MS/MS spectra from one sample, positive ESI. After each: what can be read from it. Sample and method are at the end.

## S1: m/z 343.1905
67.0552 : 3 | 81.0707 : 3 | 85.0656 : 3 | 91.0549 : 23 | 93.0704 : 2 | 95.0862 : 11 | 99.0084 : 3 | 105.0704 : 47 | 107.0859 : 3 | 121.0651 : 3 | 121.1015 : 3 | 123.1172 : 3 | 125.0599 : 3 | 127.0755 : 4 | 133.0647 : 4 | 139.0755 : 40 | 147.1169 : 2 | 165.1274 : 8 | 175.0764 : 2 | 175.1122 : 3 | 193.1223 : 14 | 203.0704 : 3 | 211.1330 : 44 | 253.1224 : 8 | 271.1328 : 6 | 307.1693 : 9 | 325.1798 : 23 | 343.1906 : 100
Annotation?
Composition C21H27O4+; not identified further. It comes off at 3.2 min.
Assigned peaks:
  m/z 343.1906 precursor
  m/z 325.1798 C21H25O3+ loss of H2O
  m/z 307.1693 C21H23O2+ loss of 2 H2O
  m/z 253.1224 C17H17O2+ loss of C4H10O2
  m/z 211.1330 C12H19O3+
  m/z 203.0704 C12H11O3+
  m/z 193.1223 C12H17O2+
  m/z 175.1122 C12H15O+
  m/z 175.0764 C11H11O2+
  m/z 165.1274 C11H17O+
  m/z 147.1169 C11H15+
  m/z 139.0755 C8H11O2+
  m/z 133.0647 C9H9O+
  m/z 127.0755 C7H11O2+
  m/z 125.0599 C7H9O2+
  m/z 123.1172 C9H15+
  m/z 121.1015 C9H13+
  m/z 121.0651 C8H9O+
  m/z 107.0859 C8H11+
  m/z 105.0704 C8H9+
  m/z 99.0084 C4H3O3+
  m/z 95.0862 C7H11+
  m/z 93.0704 C7H9+
  m/z 91.0549 C7H7+
  m/z 85.0656 C5H9O+
  m/z 81.0707 C6H9+
  m/z 67.0552 C5H7+

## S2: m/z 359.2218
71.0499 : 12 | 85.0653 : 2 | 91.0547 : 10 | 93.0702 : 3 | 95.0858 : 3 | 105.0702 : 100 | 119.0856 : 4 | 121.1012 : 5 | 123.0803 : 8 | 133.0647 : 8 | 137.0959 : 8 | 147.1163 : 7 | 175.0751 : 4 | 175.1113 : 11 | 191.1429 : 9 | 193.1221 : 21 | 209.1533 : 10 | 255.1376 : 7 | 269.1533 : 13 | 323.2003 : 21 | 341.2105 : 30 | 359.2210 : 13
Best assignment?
Composition C22H31O4+; not identified further. It comes off at 3.5 min.
Assigned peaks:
  m/z 359.2210 precursor
  m/z 193.1221 C12H17O2+
  m/z 191.1429 C13H19O+
  m/z 137.0959 C9H13O+
  m/z 133.0647 C9H9O+
  m/z 123.0803 C8H11O+
  m/z 121.1012 C9H13+
  m/z 119.0856 C9H11+
  m/z 105.0702 C8H9+
  m/z 91.0547 C7H7+
  m/z 71.0499 C4H7O+

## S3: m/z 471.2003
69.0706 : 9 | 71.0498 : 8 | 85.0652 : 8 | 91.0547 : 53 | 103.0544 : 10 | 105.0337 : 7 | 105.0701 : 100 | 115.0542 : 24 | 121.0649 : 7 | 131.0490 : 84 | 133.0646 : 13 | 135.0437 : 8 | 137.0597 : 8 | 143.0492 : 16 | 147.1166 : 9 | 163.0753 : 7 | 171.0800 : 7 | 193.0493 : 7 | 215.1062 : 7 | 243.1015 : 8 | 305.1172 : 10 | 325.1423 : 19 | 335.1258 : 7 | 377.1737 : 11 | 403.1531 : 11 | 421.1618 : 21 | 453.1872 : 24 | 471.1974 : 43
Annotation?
Composition C26H31O8+; not identified further. It comes off at 3.6 min.
Assigned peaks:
  m/z 305.1172 C20H17O3+
  m/z 163.0753 C10H11O2+
  m/z 147.1166 C11H15+
  m/z 143.0492 C10H7O+
  m/z 137.0597 C8H9O2+
  m/z 135.0437 C8H7O2+
  m/z 133.0646 C9H9O+
  m/z 131.0490 C9H7O+
  m/z 121.0649 C8H9O+
  m/z 115.0542 C9H7+
  m/z 105.0701 C8H9+
  m/z 105.0337 C7H5O+
  m/z 103.0544 C8H7+
  m/z 91.0547 C7H7+
  m/z 85.0652 C5H9O+
  m/z 71.0498 C4H7O+
  m/z 69.0706 C5H9+

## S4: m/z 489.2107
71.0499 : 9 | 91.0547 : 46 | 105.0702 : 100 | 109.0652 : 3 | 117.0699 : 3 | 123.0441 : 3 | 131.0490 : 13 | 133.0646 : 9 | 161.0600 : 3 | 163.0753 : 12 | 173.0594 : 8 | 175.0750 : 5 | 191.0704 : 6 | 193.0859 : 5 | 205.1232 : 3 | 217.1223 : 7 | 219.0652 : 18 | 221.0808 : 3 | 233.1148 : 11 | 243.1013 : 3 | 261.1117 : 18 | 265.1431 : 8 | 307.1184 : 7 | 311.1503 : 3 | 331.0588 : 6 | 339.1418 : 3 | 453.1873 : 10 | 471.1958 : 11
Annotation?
Composition C26H33O9+; not identified further. It comes off at 3.6 min.
Assigned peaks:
  m/z 307.1184 C16H19O6+
  m/z 219.0652 C12H11O4+
  m/z 217.1223 C14H17O2+
  m/z 193.0859 C11H13O3+
  m/z 191.0704 C11H11O3+
  m/z 173.0594 C11H9O2+
  m/z 163.0753 C10H11O2+
  m/z 133.0646 C9H9O+
  m/z 131.0490 C9H7O+
  m/z 105.0702 C8H9+
  m/z 91.0547 C7H7+
  m/z 71.0499 C4H7O+

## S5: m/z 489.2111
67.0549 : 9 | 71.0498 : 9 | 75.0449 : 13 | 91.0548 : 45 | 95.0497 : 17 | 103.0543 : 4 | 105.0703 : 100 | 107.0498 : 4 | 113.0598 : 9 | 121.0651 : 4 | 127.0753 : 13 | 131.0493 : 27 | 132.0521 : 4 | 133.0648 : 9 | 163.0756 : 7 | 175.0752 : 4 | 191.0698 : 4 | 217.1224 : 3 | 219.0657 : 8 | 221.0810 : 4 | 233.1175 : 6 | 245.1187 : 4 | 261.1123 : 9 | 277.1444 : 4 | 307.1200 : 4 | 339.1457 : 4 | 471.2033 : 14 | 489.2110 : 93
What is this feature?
Composition C26H33O9+; not identified further. It comes off at 3.2 min.
Assigned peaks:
  m/z 489.2110 precursor
  m/z 471.2033 C26H31O8+ loss of H2O
  m/z 261.1123 C15H17O4+
  m/z 233.1175 C14H17O3+
  m/z 219.0657 C12H11O4+
  m/z 163.0756 C10H11O2+
  m/z 133.0648 C9H9O+
  m/z 131.0493 C9H7O+
  m/z 127.0753 C7H11O2+
  m/z 113.0598 C6H9O2+
  m/z 105.0703 C8H9+
  m/z 95.0497 C6H7O+
  m/z 91.0548 C7H7+
  m/z 75.0449 C3H7O2+
  m/z 71.0498 C4H7O+
  m/z 67.0549 C5H7+

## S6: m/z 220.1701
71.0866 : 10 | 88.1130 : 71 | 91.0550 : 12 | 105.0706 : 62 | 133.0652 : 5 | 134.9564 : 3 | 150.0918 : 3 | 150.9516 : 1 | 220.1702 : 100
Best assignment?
C14H22NO+; most likely C14H21NO as [M+H]+. No structure assigned. It comes off at 3.3 min.
Assigned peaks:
  m/z 220.1702 precursor
  m/z 133.0652 C9H9O+ loss of C5H13N
  m/z 105.0706 C8H9+
  m/z 91.0550 C7H7+
  m/z 88.1130 C5H14N+
  m/z 71.0866 C5H11+

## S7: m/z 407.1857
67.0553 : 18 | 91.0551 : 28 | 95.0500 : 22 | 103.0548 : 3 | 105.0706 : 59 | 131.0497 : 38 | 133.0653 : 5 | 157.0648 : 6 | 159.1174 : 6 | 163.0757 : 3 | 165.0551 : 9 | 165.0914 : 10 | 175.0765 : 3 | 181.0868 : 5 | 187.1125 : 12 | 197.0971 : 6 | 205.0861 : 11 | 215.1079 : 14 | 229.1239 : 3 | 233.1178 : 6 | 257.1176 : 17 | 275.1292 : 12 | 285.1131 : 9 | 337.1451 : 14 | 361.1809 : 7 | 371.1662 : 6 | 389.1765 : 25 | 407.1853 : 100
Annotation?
Composition C25H27O5+; not identified further. It comes off at 3.3 min.
Assigned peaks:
  m/z 407.1853 precursor
  m/z 389.1765 C25H25O4+ loss of H2O
  m/z 371.1662 C25H23O3+ loss of 2 H2O
  m/z 361.1809 C24H25O3+ loss of CH2O2
  m/z 337.1451 C21H21O4+ loss of C4H6O
  m/z 285.1131 C17H17O4+
  m/z 275.1292 C16H19O4+
  m/z 257.1176 C16H17O3+
  m/z 233.1178 C14H17O3+
  m/z 229.1239 C15H17O2+
  m/z 215.1079 C14H15O2+
  m/z 205.0861 C12H13O3+
  m/z 197.0971 C14H13O+
  m/z 187.1125 C13H15O+
  m/z 181.0868 C10H13O3+
  m/z 175.0765 C11H11O2+
  m/z 165.0914 C10H13O2+
  m/z 165.0551 C9H9O3+
  m/z 163.0757 C10H11O2+
  m/z 159.1174 C12H15+
  m/z 157.0648 C11H9O+
  m/z 133.0653 C9H9O+
  m/z 131.0497 C9H7O+
  m/z 105.0706 C8H9+
  m/z 103.0548 C8H7+
  m/z 95.0500 C6H7O+
  m/z 91.0551 C7H7+
  m/z 67.0553 C5H7+

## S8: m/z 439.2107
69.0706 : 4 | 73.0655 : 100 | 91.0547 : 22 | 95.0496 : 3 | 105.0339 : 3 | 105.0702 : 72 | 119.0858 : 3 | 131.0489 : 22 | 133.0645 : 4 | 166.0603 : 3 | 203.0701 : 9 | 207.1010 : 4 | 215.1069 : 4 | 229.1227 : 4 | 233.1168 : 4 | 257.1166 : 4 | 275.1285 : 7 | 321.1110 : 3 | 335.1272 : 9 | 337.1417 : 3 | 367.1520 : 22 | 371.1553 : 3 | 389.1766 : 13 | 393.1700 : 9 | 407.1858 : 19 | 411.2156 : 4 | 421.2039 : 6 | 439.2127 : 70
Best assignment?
Composition C26H31O6+; not identified further. It comes off at 3.6 min.
Assigned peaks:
  m/z 439.2127 precursor
  m/z 421.2039 C26H29O5+ loss of H2O
  m/z 407.1858 C25H27O5+ loss of CH4O
  m/z 393.1700 C24H25O5+ loss of C2H6O
  m/z 389.1766 C25H25O4+ loss of CH6O2
  m/z 275.1285 C16H19O4+
  m/z 215.1069 C14H15O2+
  m/z 203.0701 C12H11O3+
  m/z 131.0489 C9H7O+
  m/z 105.0702 C8H9+
  m/z 91.0547 C7H7+
  m/z 73.0655 C4H9O+

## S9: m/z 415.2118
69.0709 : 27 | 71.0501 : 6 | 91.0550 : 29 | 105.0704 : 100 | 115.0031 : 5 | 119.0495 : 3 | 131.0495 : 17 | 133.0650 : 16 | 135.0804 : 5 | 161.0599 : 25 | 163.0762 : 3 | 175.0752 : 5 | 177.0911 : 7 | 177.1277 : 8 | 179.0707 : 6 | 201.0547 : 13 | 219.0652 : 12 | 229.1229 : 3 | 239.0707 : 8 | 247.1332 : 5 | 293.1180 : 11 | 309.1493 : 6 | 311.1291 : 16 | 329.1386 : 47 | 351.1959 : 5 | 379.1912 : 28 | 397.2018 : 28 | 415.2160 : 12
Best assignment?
Composition C24H31O6+; not identified further. It comes off at 3.5 min.
Assigned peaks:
  m/z 415.2160 precursor
  m/z 397.2018 C24H29O5+ loss of H2O
  m/z 379.1912 C24H27O4+ loss of 2 H2O
  m/z 351.1959 C23H27O3+ loss of CH2O2 + H2O
  m/z 329.1386 C19H21O5+ loss of C5H10O
  m/z 311.1291 C19H19O4+
  m/z 309.1493 C20H21O3+
  m/z 247.1332 C15H19O3+
  m/z 239.0707 C15H11O3+
  m/z 219.0652 C12H11O4+
  m/z 201.0547 C12H9O3+
  m/z 179.0707 C10H11O3+
  m/z 177.1277 C12H17O+
  m/z 177.0911 C11H13O2+
  m/z 175.0752 C11H11O2+
  m/z 161.0599 C10H9O2+
  m/z 135.0804 C9H11O+
  m/z 133.0650 C9H9O+
  m/z 131.0495 C9H7O+
  m/z 115.0031 C4H3O4+
  m/z 105.0704 C8H9+
  m/z 91.0550 C7H7+
  m/z 71.0501 C4H7O+
  m/z 69.0709 C5H9+

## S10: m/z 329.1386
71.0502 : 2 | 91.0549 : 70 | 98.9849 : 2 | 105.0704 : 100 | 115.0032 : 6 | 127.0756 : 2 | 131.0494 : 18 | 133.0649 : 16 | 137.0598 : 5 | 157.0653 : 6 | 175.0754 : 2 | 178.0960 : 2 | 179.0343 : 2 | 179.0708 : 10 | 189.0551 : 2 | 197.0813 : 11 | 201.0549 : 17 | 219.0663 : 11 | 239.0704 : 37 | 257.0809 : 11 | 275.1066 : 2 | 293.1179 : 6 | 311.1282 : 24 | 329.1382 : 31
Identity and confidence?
Composition C19H21O5+; not identified further. Co-elutes with S9, which gives this ion as a fragment: possibly formed in the source. It comes off at 3.5 min.
Assigned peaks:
  m/z 329.1382 precursor
  m/z 311.1282 C19H19O4+ loss of H2O
  m/z 293.1179 C19H17O3+ loss of 2 H2O
  m/z 257.0809 C15H13O4+ loss of C4H8O
  m/z 239.0704 C15H11O3+ loss of C4H10O2
  m/z 219.0663 C12H11O4+
  m/z 201.0549 C12H9O3+
  m/z 197.0813 C10H13O4+
  m/z 179.0708 C10H11O3+
  m/z 157.0653 C11H9O+
  m/z 137.0598 C8H9O2+
  m/z 133.0649 C9H9O+
  m/z 131.0494 C9H7O+
  m/z 115.0032 C4H3O4+
  m/z 105.0704 C8H9+
  m/z 91.0549 C7H7+

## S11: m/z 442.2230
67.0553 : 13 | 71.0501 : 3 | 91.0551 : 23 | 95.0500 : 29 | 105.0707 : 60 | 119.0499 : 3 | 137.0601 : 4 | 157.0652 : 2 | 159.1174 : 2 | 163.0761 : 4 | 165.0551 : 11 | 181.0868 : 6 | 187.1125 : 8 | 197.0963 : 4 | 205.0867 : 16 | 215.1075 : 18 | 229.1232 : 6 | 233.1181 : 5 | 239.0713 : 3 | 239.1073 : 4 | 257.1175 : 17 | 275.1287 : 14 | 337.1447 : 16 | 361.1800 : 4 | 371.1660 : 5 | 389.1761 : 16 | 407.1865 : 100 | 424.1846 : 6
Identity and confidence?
C25H32NO6+; most likely C25H28O6 as [M+NH4]+. No structure assigned. It comes off at 3.3 min.
Assigned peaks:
  m/z 407.1865 C25H27O5+ loss of H2O + NH3
  m/z 389.1761 C25H25O4+ loss of 2 H2O + NH3
  m/z 371.1660 C25H23O3+ loss of H9NO3
  m/z 361.1800 C24H25O3+ loss of CH7NO3
  m/z 337.1447 C21H21O4+
  m/z 275.1287 C16H19O4+
  m/z 257.1175 C16H17O3+
  m/z 233.1181 C14H17O3+
  m/z 229.1232 C15H17O2+
  m/z 215.1075 C14H15O2+
  m/z 205.0867 C12H13O3+
  m/z 197.0963 C14H13O+
  m/z 187.1125 C13H15O+
  m/z 181.0868 C10H13O3+
  m/z 165.0551 C9H9O3+
  m/z 163.0761 C10H11O2+
  m/z 137.0601 C8H9O2+
  m/z 105.0707 C8H9+
  m/z 95.0500 C6H7O+
  m/z 91.0551 C7H7+
  m/z 67.0553 C5H7+

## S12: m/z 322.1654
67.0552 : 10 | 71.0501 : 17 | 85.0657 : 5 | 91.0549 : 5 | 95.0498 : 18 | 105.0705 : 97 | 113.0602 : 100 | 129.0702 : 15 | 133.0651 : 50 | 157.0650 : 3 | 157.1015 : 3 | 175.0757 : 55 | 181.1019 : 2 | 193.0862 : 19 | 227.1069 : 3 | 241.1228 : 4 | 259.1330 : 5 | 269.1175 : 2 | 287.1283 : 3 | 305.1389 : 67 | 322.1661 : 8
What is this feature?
C17H24NO5+; most likely C17H20O5 as [M+NH4]+. No structure assigned. It comes off at 3.4 min.
Assigned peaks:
  m/z 322.1661 precursor
  m/z 305.1389 C17H21O5+ loss of NH3
  m/z 259.1330 C16H19O3+ loss of CH5NO2
  m/z 193.0862 C11H13O3+
  m/z 175.0757 C11H11O2+
  m/z 133.0651 C9H9O+
  m/z 129.0702 C10H9+
  m/z 113.0602 C6H9O2+
  m/z 105.0705 C8H9+
  m/z 95.0498 C6H7O+
  m/z 91.0549 C7H7+
  m/z 85.0657 C5H9O+
  m/z 71.0501 C4H7O+
  m/z 67.0552 C5H7+

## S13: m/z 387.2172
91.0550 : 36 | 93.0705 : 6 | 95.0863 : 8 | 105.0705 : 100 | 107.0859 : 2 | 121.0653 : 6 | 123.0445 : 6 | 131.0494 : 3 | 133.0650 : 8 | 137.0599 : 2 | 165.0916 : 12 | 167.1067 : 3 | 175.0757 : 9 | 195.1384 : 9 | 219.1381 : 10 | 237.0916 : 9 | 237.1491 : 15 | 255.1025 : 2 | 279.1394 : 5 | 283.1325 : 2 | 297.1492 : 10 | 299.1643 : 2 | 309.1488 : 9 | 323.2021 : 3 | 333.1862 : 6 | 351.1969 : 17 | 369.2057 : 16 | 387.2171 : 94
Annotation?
Ion formula probably C23H31O5+. It comes off at 3.4 min.
Assigned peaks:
  m/z 387.2171 precursor
  m/z 351.1969 C23H27O3+ loss of 2 H2O
  m/z 333.1862 C23H25O2+ loss of 3 H2O
  m/z 309.1488 C20H21O3+ loss of C3H10O2
  m/z 297.1492 C19H21O3+ loss of C4H10O2
  m/z 237.1491 C14H21O3+
  m/z 219.1381 C14H19O2+
  m/z 195.1384 C12H19O2+
  m/z 175.0757 C11H11O2+
  m/z 165.0916 C10H13O2+
  m/z 133.0650 C9H9O+
  m/z 123.0445 C7H7O2+
  m/z 121.0653 C8H9O+
  m/z 105.0705 C8H9+
  m/z 95.0863 C7H11+
  m/z 93.0705 C7H9+
  m/z 91.0550 C7H7+

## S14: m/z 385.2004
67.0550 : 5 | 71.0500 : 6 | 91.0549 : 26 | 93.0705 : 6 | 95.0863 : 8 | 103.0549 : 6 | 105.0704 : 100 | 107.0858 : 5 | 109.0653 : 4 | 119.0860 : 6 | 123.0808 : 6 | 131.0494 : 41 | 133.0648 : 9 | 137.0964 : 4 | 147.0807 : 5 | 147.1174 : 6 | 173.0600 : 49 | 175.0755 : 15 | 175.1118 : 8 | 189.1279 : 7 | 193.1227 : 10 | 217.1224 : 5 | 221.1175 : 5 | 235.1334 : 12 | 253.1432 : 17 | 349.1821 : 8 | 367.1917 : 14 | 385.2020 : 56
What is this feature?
Composition C23H29O5+; not identified further. It comes off at 3.7 min.
Assigned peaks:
  m/z 385.2020 precursor
  m/z 367.1917 C23H27O4+ loss of H2O
  m/z 349.1821 C23H25O3+ loss of 2 H2O
  m/z 235.1334 C14H19O3+
  m/z 221.1175 C13H17O3+
  m/z 217.1224 C14H17O2+
  m/z 193.1227 C12H17O2+
  m/z 189.1279 C13H17O+
  m/z 175.1118 C12H15O+
  m/z 175.0755 C11H11O2+
  m/z 173.0600 C11H9O2+
  m/z 147.1174 C11H15+
  m/z 147.0807 C10H11O+
  m/z 137.0964 C9H13O+
  m/z 133.0648 C9H9O+
  m/z 131.0494 C9H7O+
  m/z 123.0808 C8H11O+
  m/z 119.0860 C9H11+
  m/z 109.0653 C7H9O+
  m/z 107.0858 C8H11+
  m/z 105.0704 C8H9+
  m/z 103.0549 C8H7+
  m/z 95.0863 C7H11+
  m/z 93.0705 C7H9+
  m/z 91.0549 C7H7+
  m/z 71.0500 C4H7O+
  m/z 67.0550 C5H7+

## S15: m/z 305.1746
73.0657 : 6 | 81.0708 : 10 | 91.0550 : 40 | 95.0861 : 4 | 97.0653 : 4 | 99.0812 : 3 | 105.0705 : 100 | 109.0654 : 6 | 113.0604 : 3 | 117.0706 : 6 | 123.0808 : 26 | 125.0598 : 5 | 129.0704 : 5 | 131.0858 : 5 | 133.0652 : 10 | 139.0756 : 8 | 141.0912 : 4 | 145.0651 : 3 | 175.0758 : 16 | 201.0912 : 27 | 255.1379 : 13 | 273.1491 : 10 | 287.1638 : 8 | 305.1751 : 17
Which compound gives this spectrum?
Composition C18H25O4+; not identified further. It comes off at 3.1 min.
Assigned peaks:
  m/z 305.1751 precursor
  m/z 273.1491 C17H21O3+ loss of CH4O
  m/z 201.0912 C13H13O2+
  m/z 175.0758 C11H11O2+
  m/z 141.0912 C8H13O2+
  m/z 139.0756 C8H11O2+
  m/z 133.0652 C9H9O+
  m/z 131.0858 C10H11+
  m/z 129.0704 C10H9+
  m/z 125.0598 C7H9O2+
  m/z 123.0808 C8H11O+
  m/z 117.0706 C9H9+
  m/z 109.0654 C7H9O+
  m/z 105.0705 C8H9+
  m/z 97.0653 C6H9O+
  m/z 95.0861 C7H11+
  m/z 91.0550 C7H7+
  m/z 81.0708 C6H9+
  m/z 73.0657 C4H9O+

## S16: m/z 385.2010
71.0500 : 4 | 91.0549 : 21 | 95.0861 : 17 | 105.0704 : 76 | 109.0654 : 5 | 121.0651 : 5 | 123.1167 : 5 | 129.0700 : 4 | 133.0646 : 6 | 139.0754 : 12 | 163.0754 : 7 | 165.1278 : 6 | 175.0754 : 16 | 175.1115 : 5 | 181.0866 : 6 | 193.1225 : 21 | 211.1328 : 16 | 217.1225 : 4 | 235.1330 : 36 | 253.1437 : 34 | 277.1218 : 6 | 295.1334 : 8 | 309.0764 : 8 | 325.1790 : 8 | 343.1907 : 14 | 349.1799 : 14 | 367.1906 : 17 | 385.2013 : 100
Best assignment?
Ion formula probably C23H29O5+. It comes off at 3.2 min.
Assigned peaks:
  m/z 385.2013 precursor
  m/z 367.1906 C23H27O4+ loss of H2O
  m/z 349.1799 C23H25O3+ loss of 2 H2O
  m/z 343.1907 C21H27O4+ loss of C2H2O
  m/z 295.1334 C19H19O3+ loss of C4H10O2
  m/z 253.1437 C14H21O4+
  m/z 235.1330 C14H19O3+
  m/z 217.1225 C14H17O2+
  m/z 211.1328 C12H19O3+
  m/z 193.1225 C12H17O2+
  m/z 181.0866 C10H13O3+
  m/z 175.1115 C12H15O+
  m/z 175.0754 C11H11O2+
  m/z 165.1278 C11H17O+
  m/z 163.0754 C10H11O2+
  m/z 139.0754 C8H11O2+
  m/z 133.0646 C9H9O+
  m/z 129.0700 C10H9+
  m/z 123.1167 C9H15+
  m/z 121.0651 C8H9O+
  m/z 109.0654 C7H9O+
  m/z 105.0704 C8H9+
  m/z 95.0861 C7H11+
  m/z 91.0549 C7H7+
  m/z 71.0500 C4H7O+

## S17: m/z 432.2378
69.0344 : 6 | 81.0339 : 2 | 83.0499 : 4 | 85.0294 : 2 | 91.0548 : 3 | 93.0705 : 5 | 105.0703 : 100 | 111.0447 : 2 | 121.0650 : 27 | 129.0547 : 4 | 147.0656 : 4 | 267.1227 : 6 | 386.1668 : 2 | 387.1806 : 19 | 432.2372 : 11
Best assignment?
Ion formula probably C24H34NO6+. It comes off at 3.5 min.
Assigned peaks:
  m/z 432.2372 precursor
  m/z 387.1806 C22H27O6+ loss of C2H7N
  m/z 267.1227 C14H19O5+
  m/z 121.0650 C8H9O+
  m/z 105.0703 C8H9+
  m/z 93.0705 C7H9+
  m/z 69.0344 C4H5O+

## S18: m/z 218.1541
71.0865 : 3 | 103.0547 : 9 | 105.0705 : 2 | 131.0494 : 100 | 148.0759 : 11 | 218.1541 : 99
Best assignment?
C14H20NO+; most likely C14H19NO as [M+H]+. No structure assigned. Likely class: Cinnamic acids and derivatives. It comes off at 3.4 min.
Assigned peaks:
  m/z 218.1541 precursor
  m/z 148.0759 C9H10NO+ loss of C5H10
  m/z 131.0494 C9H7O+ loss of C5H13N
  m/z 103.0547 C8H7+
Chance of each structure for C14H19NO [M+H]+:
  N-(2-methylbutyl)-3-phenylprop-2-enamide, CCC(C)CNC(=O)C=Cc1ccccc1, p=17%
  N-pentyl-3-phenylprop-2-enamide, CCCCCNC(=O)C=Cc1ccccc1, p=12%
  N-(3-methylbutyl)-3-phenylprop-2-enamide, CC(C)CCNC(=O)C=Cc1ccccc1, p=6%
  none of these, p=65%

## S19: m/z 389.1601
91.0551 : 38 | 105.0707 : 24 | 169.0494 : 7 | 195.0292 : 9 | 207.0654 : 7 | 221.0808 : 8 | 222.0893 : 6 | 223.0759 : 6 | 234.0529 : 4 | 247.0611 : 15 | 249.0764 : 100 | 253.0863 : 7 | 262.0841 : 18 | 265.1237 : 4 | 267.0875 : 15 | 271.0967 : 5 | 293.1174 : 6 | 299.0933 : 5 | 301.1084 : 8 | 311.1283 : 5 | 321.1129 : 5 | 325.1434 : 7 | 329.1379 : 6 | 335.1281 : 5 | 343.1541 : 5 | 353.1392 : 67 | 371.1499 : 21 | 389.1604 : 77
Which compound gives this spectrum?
Composition C21H25O7+; not identified further. It comes off at 3.3 min.
Assigned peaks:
  m/z 389.1604 precursor
  m/z 371.1499 C21H23O6+ loss of H2O
  m/z 353.1392 C21H21O5+ loss of 2 H2O
  m/z 343.1541 C20H23O5+ loss of CH2O2
  m/z 335.1281 C21H19O4+ loss of 3 H2O
  m/z 325.1434 C20H21O4+ loss of CH2O2 + H2O
  m/z 321.1129 C20H17O4+ loss of CH8O3
  m/z 311.1283 C19H19O4+ loss of C2H6O3
  m/z 301.1084 C17H17O5+ loss of C4H8O2
  m/z 299.0933 C17H15O5+ loss of C4H10O2
  m/z 293.1174 C19H17O3+ loss of C2H8O4
  m/z 271.0967 C16H15O4+
  m/z 267.0875 C13H15O6+
  m/z 262.0841 C14H14O5+•
  m/z 253.0863 C16H13O3+
  m/z 249.0764 C13H13O5+
  m/z 247.0611 C13H11O5+
  m/z 223.0759 C15H11O2+
  m/z 221.0808 C12H13O4+
  m/z 207.0654 C11H11O4+
  m/z 195.0292 C9H7O5+
  m/z 169.0494 C8H9O4+
  m/z 105.0707 C8H9+
  m/z 91.0551 C7H7+

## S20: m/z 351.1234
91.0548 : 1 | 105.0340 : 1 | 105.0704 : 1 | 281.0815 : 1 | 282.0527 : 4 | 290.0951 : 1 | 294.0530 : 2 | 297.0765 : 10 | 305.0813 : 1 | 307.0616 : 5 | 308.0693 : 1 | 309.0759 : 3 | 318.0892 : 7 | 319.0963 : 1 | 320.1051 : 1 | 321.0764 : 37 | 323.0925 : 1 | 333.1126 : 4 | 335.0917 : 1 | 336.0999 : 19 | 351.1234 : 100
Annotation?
Composition C21H19O5+; not identified further. Likely class: Flavonoids. It comes off at 3.6 min.
Assigned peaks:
  m/z 351.1234 precursor
  m/z 336.0999 C20H16O5+•
  m/z 333.1126 C21H17O4+ loss of H2O
  m/z 321.0764 C19H13O5+ loss of C2H6
  m/z 318.0892 C20H14O4+•
  m/z 309.0759 C18H13O5+ loss of C3H6
  m/z 307.0616 C18H11O5+ loss of C3H8
  m/z 297.0765 C17H13O5+ loss of C4H6
  m/z 282.0527 C16H10O5+•

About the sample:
Organism: Secamone ligustrifolia
Instrument: Q Exactive
Study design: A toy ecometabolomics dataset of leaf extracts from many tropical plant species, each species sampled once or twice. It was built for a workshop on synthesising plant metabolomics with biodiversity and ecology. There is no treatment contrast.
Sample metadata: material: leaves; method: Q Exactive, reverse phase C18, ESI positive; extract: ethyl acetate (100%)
Data set: sdiv ecometabolomics toydataset
Tags: ecometabolomics
MassIVE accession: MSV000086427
